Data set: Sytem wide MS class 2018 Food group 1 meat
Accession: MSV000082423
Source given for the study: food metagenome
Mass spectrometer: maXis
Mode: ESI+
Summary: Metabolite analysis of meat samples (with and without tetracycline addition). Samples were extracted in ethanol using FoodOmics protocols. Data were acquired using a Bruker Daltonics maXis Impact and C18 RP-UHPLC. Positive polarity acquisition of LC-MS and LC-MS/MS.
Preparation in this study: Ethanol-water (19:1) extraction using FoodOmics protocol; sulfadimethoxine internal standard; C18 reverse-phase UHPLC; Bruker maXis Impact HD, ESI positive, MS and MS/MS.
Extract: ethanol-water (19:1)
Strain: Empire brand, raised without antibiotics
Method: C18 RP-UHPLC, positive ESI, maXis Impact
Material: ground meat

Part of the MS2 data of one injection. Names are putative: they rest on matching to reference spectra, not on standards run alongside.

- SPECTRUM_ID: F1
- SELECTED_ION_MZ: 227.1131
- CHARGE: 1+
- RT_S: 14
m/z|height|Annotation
110.0706|100|C5H8N3+ histidine immonium
156.0765|24|C6H10N3O2+ loss of C3H5NO
122.0695|12|C6H8N3+
142.0848|10|
164.0811|7|C8H10N3O+ loss of CH5NO2
95.0599|6|C5H7N2+
93.0442|5|C5H5N2+
83.0607|5|C4H7N2+ (*Cc1cnc[nH]1)
Call: Carnosine, C9H14N4O3, [M+H]+, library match (level 2). SMILES NCCC(O)=NC(Cc1cnc[nH]1)C(=O)O A positional isomer or stereoisomer could give the same spectrum.

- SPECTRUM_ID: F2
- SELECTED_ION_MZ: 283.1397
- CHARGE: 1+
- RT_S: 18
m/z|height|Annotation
137.0451|100|C5H5N4O+
170.0916|70|C7H12N3O2+
109.0756|63|C6H9N2+
124.0863|40|C6H10N3+
153.0648|35|C7H9N2O2+
126.1016|34|C6H12N3+
150.0573|31|
283.1393|27|C12H19N4O4+ precursor
133.0308|23|
96.0678|22|
180.1130|20|C9H14N3O+
197.1393|16|C9H17N4O+ loss of C3H2O3
241.1287|16|C10H17N4O3+ loss of C2H2O
224.1024|14|C10H14N3O3+ loss of C2H5NO
104.0526|13|
114.0546|8|C5H8NO2+
95.0602|7|C5H7N2+
97.0744|6|C5H9N2+
162.1027|5|C9H12N3+
135.0538|5|C7H7N2O+
145.1322|5|
178.0965|5|C9H12N3O+
171.0962|5|
110.0778|5|
239.1495|4|C11H19N4O2+ loss of CO2
168.1127|4|C8H14N3O+
125.0702|4|C6H9N2O+
Call: C12H19N4O4+; most likely C12H18N4O4 as [M+H]+. No structure assigned. Class: Peptidomimetics.
Chance of each structure for C12H18N4O4 [M+H]+: 23% CC(=O)NCCC(=O)NC(Cc1cncn1C)C(=O)O (in silico); 77% none of these

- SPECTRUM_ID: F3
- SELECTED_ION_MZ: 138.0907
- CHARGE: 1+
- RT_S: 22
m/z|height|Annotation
103.0530|100|C8H7+ loss of H2O + NH3
110.0347|70|
119.0338|67|
121.0642|66|C8H9O+ loss of NH3
91.0534|55|C7H7+ loss of CH5NO
105.0447|30|
93.0694|23|C7H9+ loss of CH3NO
94.0384|14|
104.0550|13|
120.0331|12|
82.0407|12|
120.0209|11|
77.0376|10|C6H5+ loss of C2H7NO
92.0567|10|
95.0488|9|C6H7O+ loss of C2H5N
94.0718|8|
102.0457|8|
122.0662|7|
92.0237|6|
112.0360|5|
Call: Ion formula C8H12NO+; adduct and structure open.

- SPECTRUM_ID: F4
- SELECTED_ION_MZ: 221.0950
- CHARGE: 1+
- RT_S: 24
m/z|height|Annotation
133.0314|100|C5H9O2S+ loss of C3H8N2O
104.0523|69|C4H10NS+
150.0574|39|C5H12NO2S+ loss of C3H5NO
144.0643|16|
102.0536|16|C4H8NO2+
87.0261|15|C4H7S+
61.0119|12|
98.0589|9|
110.0593|8|
135.0290|6|
127.0851|5|C6H11N2O+ loss of C2H6O2S
158.0585|4|
Call: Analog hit: Met-C4:0 | CCCC(=O)NC(CCSC)C(=O)O | [M+H]+ | delta +0.9952 | +N -CH. Likely C8H16N2O3S, observed as [M+H]+. Treat the relationship as a lead only.

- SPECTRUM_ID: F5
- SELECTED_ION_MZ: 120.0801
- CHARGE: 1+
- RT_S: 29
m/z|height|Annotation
103.0538|100|C8H7+ loss of NH3
91.0538|40|C7H7+ loss of CH3N
120.0797|18|C8H10N+ precursor
105.0445|14|
104.0568|13|
118.0642|11|
77.0391|10|C6H5+ loss of C2H5N
102.0461|8|
95.0488|7|
92.0570|4|
Call: Ion formula C8H10N+; adduct and structure open.
